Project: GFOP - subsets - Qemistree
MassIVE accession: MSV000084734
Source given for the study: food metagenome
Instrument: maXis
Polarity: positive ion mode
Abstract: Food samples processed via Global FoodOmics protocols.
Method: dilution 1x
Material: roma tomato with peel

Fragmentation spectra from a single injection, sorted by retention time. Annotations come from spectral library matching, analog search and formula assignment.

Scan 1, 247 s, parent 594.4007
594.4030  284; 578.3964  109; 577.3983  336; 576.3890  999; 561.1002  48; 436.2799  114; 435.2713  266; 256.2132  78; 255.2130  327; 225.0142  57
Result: Ion C33H56NO8+, likely [M+H]+ of C33H55NO8; structure open. Estimated probability 0.92.
Peak assignments: 594.4030 = precursor | 577.3983 = C33H55NO7+• | 576.3890 = C33H54NO7+ (loss of H2O) | 436.2799 = C25H40O6+• | 435.2713 = C25H39O6+ (loss of C8H17NO2)
Ranked candidates for C33H55NO8 [M+H]+: CC1CNC2(OC3CC4C5CCC6CC(OC7OC(CO)C(O)C(O)C7O)CCC6(C)C5CCC4(C)C3C2C)C(O)C1 (in silico) 18% | something else 82%

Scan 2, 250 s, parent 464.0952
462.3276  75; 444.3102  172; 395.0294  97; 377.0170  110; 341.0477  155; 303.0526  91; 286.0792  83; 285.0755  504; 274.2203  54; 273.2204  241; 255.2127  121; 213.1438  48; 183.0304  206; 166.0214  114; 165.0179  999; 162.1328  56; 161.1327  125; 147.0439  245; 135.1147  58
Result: Unknown.

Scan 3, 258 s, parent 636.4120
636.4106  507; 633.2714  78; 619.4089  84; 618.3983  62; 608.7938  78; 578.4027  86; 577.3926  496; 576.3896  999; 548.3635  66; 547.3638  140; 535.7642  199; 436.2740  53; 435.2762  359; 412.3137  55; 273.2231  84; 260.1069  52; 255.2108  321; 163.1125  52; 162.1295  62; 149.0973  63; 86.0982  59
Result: Ion C35H58NO9+, likely [M+H]+ of C35H57NO9; structure open. Estimated probability 0.92.
Peak assignments: 636.4106 = precursor | 618.3983 = C35H56NO8+ (loss of H2O) | 578.4027 = C33H56NO7+ (loss of C2H2O2) | 576.3896 = C33H54NO7+ (loss of C2H4O2) | 547.3638 = C32H51O7+ (loss of C3H7NO2) | 435.2762 = C25H39O6+ | 260.1069 = C18H14NO+ | 255.2108 = C19H27+ | 163.1125 = C11H15O+
Ranked candidates for C35H57NO9 [M+H]+: CC(=O)OC1CC(C)CNC12OC1CC3C4CCC5CC(OC6OC(CO)C(O)C(O)C6O)CCC5(C)C4CCC3(C)C1C2C (in silico) 19% | something else 81%

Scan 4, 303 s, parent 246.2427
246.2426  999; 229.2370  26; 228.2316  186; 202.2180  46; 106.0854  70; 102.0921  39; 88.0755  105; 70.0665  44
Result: The ion is C14H32NO2+. Estimated probability 1.00.
Peak assignments: 246.2426 = precursor | 228.2316 = C14H30NO+ (loss of H2O)

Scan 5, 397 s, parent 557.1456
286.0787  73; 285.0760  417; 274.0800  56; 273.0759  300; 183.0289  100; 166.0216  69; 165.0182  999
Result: The ion is C31H25O10+. Estimated probability 0.95.
Peak assignments: 285.0760 = C16H13O5+ | 273.0759 = C15H13O5+ | 183.0289 = C8H7O5+ | 165.0182 = C8H5O4+

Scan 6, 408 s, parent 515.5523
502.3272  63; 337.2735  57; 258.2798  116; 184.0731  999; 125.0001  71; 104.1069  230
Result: No annotation.

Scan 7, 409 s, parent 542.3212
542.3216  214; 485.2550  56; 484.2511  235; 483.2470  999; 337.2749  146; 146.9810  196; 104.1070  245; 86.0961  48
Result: Ion C26H50NNaO7P+, likely [M+Na]+ of C26H50NO7P; structure open. Estimated probability 0.99.
Peak assignments: 542.3216 = precursor | 483.2470 = C23H41NaO7P+ (loss of C3H9N) | 337.2749 = C21H37O3+ | 146.9810 = C2H5NaO4P+ | 104.1070 = C5H14NO+ | 86.0961 = C5H12N+

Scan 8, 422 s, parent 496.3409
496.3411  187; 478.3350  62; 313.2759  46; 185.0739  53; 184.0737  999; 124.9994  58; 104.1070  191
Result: lysophosphatidylcholine; LPC 16:0; C24H50NO7P; [M+H]+. Branching and the place of the chain on the backbone are not determined.
Peak assignments: 496.3411 = precursor | 184.0737 = C5H15NO4P+ | 124.9994 = C2H6O4P+ | 104.1070 = C5H14NO+

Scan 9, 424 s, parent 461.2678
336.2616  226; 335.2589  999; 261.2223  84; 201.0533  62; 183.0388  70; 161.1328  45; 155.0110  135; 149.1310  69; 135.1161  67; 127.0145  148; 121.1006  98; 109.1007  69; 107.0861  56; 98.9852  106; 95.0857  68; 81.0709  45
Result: Ion C23H42O7P+, likely [M+H]+ of C23H41O7P; structure open. Estimated probability 1.00.
Peak assignments: 335.2589 = C21H35O3+ (loss of C2H7O4P) | 261.2223 = C18H29O+ | 161.1328 = C12H17+ | 155.0110 = C3H8O5P+ | 149.1310 = C11H17+ | 135.1161 = C10H15+ | 127.0145 = C2H8O4P+ | 121.1006 = C9H13+ | 109.1007 = C8H13+ | 107.0861 = C8H11+ | 98.9852 = H4O4P+ | 95.0857 = C7H11+ | 81.0709 = C6H9+
Ranked candidates for C23H41O7P [M+H]+: CCC=CCC=CCC=CCCCCCCCC(=O)OCC(O)COP(=O)(O)OCC 44% | CCC=CCC=CCC=CCCCCCCCC(=O)OC(CO)COP(=O)(O)OCC (in silico) 4% | something else 52%

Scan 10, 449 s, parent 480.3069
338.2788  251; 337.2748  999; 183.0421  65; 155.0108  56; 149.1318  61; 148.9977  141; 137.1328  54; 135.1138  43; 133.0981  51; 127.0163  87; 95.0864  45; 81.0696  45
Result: Ion C23H47NO7P+, likely [M+NH4]+ of C23H43O7P; structure open. Estimated probability 0.96.
Peak assignments: 337.2748 = C21H37O3+ (loss of C2H10NO4P) | 183.0421 = C5H12O5P+ | 155.0108 = C3H8O5P+ | 149.1318 = C11H17+ | 137.1328 = C10H17+ | 127.0163 = C2H8O4P+ | 95.0864 = C7H11+ | 81.0696 = C6H9+
Ranked candidates for C23H43O7P [M+NH4]+: CCCCCC=CCC=CCCCCCCCC(=O)OCC(O)COP(=O)(O)OCC 45% | CCCCCC=CCC=CCCCCCCCC(=O)OCC(O)COP(=O)(OC)OC (in silico) 6% | something else 49%

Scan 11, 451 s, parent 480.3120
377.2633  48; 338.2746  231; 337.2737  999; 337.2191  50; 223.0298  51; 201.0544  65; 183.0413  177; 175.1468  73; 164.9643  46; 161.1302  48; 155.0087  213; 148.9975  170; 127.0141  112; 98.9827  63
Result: Ion C23H47NO7P+, likely [M+NH4]+ of C23H43O7P; structure open. Estimated probability 0.96.
Peak assignments: 337.2737 = C21H37O3+ (loss of C2H10NO4P) | 201.0544 = C12H9O3+ | 183.0413 = C5H12O5P+ | 175.1468 = C13H19+ | 127.0141 = C2H8O4P+
Ranked candidates for C23H43O7P [M+NH4]+: CCCCCC=CCC=CCCCCCCCC(=O)OCC(O)COP(=O)(O)OCC 45% | CCCCCC=CCC=CCCCCCCCC(=O)OCC(O)COP(=O)(OC)OC (in silico) 6% | something else 49%

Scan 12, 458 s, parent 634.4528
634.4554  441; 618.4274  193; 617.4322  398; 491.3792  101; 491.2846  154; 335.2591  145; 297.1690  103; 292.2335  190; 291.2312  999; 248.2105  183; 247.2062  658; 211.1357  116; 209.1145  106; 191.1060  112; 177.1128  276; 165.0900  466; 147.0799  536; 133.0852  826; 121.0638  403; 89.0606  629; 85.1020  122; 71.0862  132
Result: Level 3: C33H60O10 | [M+NH4]+ | Nonoxynol-9 or isomer | O(CCOCCOCCOCCOCCOCCOCCO)CCOCCOc1ccc(CCCCCCCCC)cc1.
Peak assignments: 634.4554 = precursor | 491.2846 = C24H43O10+ (loss of C9H21N) | 335.2591 = C21H35O3+ | 291.2312 = C19H31O2+ | 247.2062 = C17H27O+ | 211.1357 = C15H17N+• | 191.1060 = C12H15O2+ | 177.1128 = C8H17O4+ | 165.0900 = C10H13O2+ | 147.0799 = C10H11O+ | 133.0852 = C6H13O3+ | 121.0638 = C8H9O+ | 89.0606 = C4H9O2+ | 85.1020 = C6H13+ | 71.0862 = C5H11+

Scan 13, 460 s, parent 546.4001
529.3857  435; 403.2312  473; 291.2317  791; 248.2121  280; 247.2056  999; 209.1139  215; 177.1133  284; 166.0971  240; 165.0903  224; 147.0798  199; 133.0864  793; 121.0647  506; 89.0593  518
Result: The ion is C29H56NO8+. Estimated probability 1.00.
Peak assignments: 403.2312 = C20H35O8+ (loss of C9H21N) | 291.2317 = C19H31O2+ | 248.2121 = C17H28O+• | 247.2056 = C17H27O+ | 165.0903 = C10H13O2+ | 147.0798 = C10H11O+ | 121.0647 = C8H9O+

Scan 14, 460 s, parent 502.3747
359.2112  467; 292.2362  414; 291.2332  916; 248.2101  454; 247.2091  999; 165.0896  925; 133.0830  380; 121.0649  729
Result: Not annotated.

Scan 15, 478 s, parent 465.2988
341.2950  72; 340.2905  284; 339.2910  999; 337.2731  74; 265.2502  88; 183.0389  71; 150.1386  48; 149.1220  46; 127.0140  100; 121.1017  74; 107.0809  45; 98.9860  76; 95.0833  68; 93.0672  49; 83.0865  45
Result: Ion C23H46O7P+, likely [M+H]+ of C23H45O7P; structure open. Likely class: Glycerophospholipids. Estimated probability 0.97.
Peak assignments: 339.2910 = C21H39O3+ (loss of C2H7O4P) | 337.2731 = C21H37O3+ (loss of C2H9O4P) | 265.2502 = C18H33O+ | 127.0140 = C2H8O4P+ | 121.1017 = C9H13+ | 83.0865 = C6H11+
Ranked candidates for C23H45O7P [M+H]+: CCCCCCCCC=CCCCCCCCC(=O)OCC(O)COP(=O)(O)OCC 48% | CCCCCCCCC=CCCCCCCCC(=O)OCC(O)COP(=O)(OC)OC 19% | something else 33%

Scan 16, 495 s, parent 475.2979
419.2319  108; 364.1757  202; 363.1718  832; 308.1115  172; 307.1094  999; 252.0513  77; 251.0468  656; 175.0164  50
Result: Ion C28H44O4P+, likely [M+H]+ of C28H43O4P; structure open. Estimated probability 0.90.
Peak assignments: 419.2319 = C24H36O4P+ (loss of C4H8) | 363.1718 = C20H28O4P+ (loss of C8H16) | 307.1094 = C16H20O4P+ (loss of C12H24) | 251.0468 = C12H12O4P+
Ranked candidates for C28H43O4P [M+H]+: bis(2,4-ditert-butylphenyl) hydrogen phosphate, CC(C)(C)c1ccc(OP(=O)(O)Oc2ccc(C(C)(C)C)cc2C(C)(C)C)c(C(C)(C)C)c1 30% | bis(2,6-ditert-butylphenyl) hydrogen phosphate, CC(C)(C)c1cccc(C(C)(C)C)c1OP(=O)(O)Oc1c(C(C)(C)C)cccc1C(C)(C)C 7% | CC(C)(C)CC(C)(C)c1ccc(OP(=O)(O)Oc2ccc(C(C)(C)CC(C)(C)C)cc2)cc1 4% | bis(3,5-ditert-butylphenyl) hydrogen phosphate, CC(C)(C)c1cc(OP(=O)(O)Oc2cc(C(C)(C)C)cc(C(C)(C)C)c2)cc(C(C)(C)C)c1 3% | something else 56%

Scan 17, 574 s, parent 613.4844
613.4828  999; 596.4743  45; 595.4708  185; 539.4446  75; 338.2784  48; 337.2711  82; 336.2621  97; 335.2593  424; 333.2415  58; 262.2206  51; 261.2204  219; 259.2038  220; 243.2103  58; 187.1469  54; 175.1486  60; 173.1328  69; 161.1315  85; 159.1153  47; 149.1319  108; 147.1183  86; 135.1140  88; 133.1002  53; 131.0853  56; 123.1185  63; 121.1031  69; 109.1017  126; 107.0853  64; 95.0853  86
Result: Ion C39H65O5+, likely [M+H]+ of C39H64O5; structure open. Likely class: Glycerolipids. Estimated probability 0.93.
Peak assignments: 613.4828 = precursor | 595.4708 = C39H63O4+ (loss of H2O) | 539.4446 = C36H59O3+ (loss of C3H6O2) | 337.2711 = C21H37O3+ | 335.2593 = C21H35O3+ | 333.2415 = C21H33O3+ | 261.2204 = C18H29O+ | 259.2038 = C18H27O+ | 243.2103 = C18H27+ | 187.1469 = C14H19+ | 175.1486 = C13H19+ | 173.1328 = C13H17+ | 161.1315 = C12H17+ | 149.1319 = C11H17+ | 133.1002 = C10H13+ | 131.0853 = C10H11+ | 109.1017 = C8H13+ | 107.0853 = C8H11+ | 95.0853 = C7H11+

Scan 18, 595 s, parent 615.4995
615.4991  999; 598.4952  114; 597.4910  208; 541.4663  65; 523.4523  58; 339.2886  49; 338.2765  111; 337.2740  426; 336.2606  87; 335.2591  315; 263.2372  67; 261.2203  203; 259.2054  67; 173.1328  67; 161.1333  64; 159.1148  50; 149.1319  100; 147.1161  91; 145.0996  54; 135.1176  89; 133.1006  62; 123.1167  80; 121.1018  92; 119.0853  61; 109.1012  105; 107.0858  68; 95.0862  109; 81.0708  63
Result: Tentative composition C39H67O5+.
Peak assignments: 615.4991 = precursor | 598.4952 = C39H66O4+• | 597.4910 = C39H65O4+ (loss of H2O) | 523.4523 = C36H59O2+ (loss of C3H8O3) | 339.2886 = C21H39O3+ | 337.2740 = C21H37O3+ | 335.2591 = C21H35O3+ | 263.2372 = C18H31O+ | 261.2203 = C18H29O+ | 259.2054 = C18H27O+ | 173.1328 = C13H17+ | 161.1333 = C12H17+ | 149.1319 = C11H17+ | 147.1161 = C11H15+ | 135.1176 = C10H15+ | 133.1006 = C10H13+ | 123.1167 = C9H15+ | 121.1018 = C9H13+ | 119.0853 = C9H11+ | 109.1012 = C8H13+ | 107.0858 = C8H11+ | 95.0862 = C7H11+ | 81.0708 = C6H9+

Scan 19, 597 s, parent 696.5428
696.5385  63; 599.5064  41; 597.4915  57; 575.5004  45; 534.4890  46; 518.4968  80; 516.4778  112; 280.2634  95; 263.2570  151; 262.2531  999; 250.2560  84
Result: Ion C40H74NO8+, likely [M+H]+ of C40H73NO8; structure open. Estimated probability 0.97.
Peak assignments: 696.5385 = precursor | 599.5064 = C39H67O4+ (loss of CH7NO4) | 597.4915 = C39H65O4+ (loss of CH9NO4) | 575.5004 = C37H67O4+ (loss of C3H7NO4) | 534.4890 = C34H64NO3+ (loss of C6H10O5) | 516.4778 = C34H62NO2+ (loss of C6H12O6) | 280.2634 = C18H34NO+ | 262.2531 = C18H32N+

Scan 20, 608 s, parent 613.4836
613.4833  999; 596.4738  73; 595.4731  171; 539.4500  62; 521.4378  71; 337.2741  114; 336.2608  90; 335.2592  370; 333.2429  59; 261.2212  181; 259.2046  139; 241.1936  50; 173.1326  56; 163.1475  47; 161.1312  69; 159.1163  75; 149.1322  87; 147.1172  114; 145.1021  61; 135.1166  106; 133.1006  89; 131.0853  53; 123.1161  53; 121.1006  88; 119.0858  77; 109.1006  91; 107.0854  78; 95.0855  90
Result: The ion is C39H65O5+. Estimated probability 1.00.
Peak assignments: 613.4833 = precursor | 595.4731 = C39H63O4+ (loss of H2O) | 521.4378 = C36H57O2+ (loss of C3H8O3) | 337.2741 = C21H37O3+ | 335.2592 = C21H35O3+ | 333.2429 = C21H33O3+ | 261.2212 = C18H29O+ | 259.2046 = C18H27O+ | 241.1936 = C18H25+ | 173.1326 = C13H17+ | 163.1475 = C12H19+ | 161.1312 = C12H17+ | 159.1163 = C12H15+ | 149.1322 = C11H17+ | 147.1172 = C11H15+ | 145.1021 = C11H13+ | 135.1166 = C10H15+ | 133.1006 = C10H13+ | 131.0853 = C10H11+ | 123.1161 = C9H15+ | 121.1006 = C9H13+ | 119.0858 = C9H11+ | 109.1006 = C8H13+ | 107.0854 = C8H11+ | 95.0855 = C7H11+

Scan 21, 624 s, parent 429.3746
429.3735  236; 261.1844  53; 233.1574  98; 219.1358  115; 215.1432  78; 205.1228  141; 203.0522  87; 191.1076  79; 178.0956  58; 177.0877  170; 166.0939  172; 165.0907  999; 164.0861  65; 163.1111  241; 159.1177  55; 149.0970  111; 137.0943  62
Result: The ion is C29H49O2+. Estimated probability 0.98.
Peak assignments: 429.3735 = precursor | 261.1844 = C17H25O2+ (loss of C12H24) | 215.1432 = C15H19O+ | 205.1228 = C13H17O2+ | 191.1076 = C12H15O2+ | 165.0907 = C10H13O2+ | 163.1111 = C11H15O+ | 159.1177 = C12H15+ | 149.0970 = C10H13O+
Ranked candidates for C29H48O2 [M+H]+: Cc1c(C)c2c(c(C)c1O)CCC(C)(C=CCC(C)CCCC(C)CCCC(C)C)O2 26% | something else 74%

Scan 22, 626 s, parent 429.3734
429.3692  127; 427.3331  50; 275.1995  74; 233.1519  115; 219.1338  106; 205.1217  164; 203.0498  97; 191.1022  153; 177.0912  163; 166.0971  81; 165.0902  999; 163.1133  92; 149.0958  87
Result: The ion is C29H49O2+. Estimated probability 0.98.
Peak assignments: 429.3692 = precursor | 275.1995 = C18H27O2+ (loss of C11H22) | 233.1519 = C15H21O2+ (loss of C14H28) | 205.1217 = C13H17O2+ | 177.0912 = C11H13O2+ | 165.0902 = C10H13O2+ | 149.0958 = C10H13O+
Ranked candidates for C29H48O2 [M+H]+: Cc1c(C)c2c(c(C)c1O)CCC(C)(C=CCC(C)CCCC(C)CCCC(C)C)O2 26% | something else 74%

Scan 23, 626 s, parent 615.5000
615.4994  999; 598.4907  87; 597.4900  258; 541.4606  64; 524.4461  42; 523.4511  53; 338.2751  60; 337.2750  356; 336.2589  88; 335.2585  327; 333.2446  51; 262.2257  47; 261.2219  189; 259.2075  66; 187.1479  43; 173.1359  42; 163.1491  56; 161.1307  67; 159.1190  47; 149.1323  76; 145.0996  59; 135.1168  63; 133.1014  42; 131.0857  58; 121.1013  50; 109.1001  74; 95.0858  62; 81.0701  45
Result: Tentative composition C39H67O5+.
Peak assignments: 615.4994 = precursor | 597.4900 = C39H65O4+ (loss of H2O) | 541.4606 = C36H61O3+ (loss of C3H6O2) | 523.4511 = C36H59O2+ (loss of C3H8O3) | 337.2750 = C21H37O3+ | 335.2585 = C21H35O3+ | 261.2219 = C18H29O+ | 187.1479 = C14H19+ | 163.1491 = C12H19+ | 149.1323 = C11H17+ | 135.1168 = C10H15+ | 133.1014 = C10H13+ | 131.0857 = C10H11+ | 121.1013 = C9H13+ | 109.1001 = C8H13+ | 95.0858 = C7H11+ | 81.0701 = C6H9+

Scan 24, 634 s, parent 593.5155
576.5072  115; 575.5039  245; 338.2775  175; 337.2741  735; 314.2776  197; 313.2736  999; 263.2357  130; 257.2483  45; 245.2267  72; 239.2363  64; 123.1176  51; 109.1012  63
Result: Ion C37H69O5+, likely [M+H]+ of C37H68O5; structure open. Likely class: Glycerolipids. Estimated probability 1.00.
Peak assignments: 575.5039 = C37H67O4+ (loss of H2O) | 337.2741 = C21H37O3+ | 313.2736 = C19H37O3+ | 263.2357 = C18H31O+ | 257.2483 = C16H33O2+ | 245.2267 = C18H29+ | 239.2363 = C16H31O+ | 123.1176 = C9H15+ | 109.1012 = C8H13+
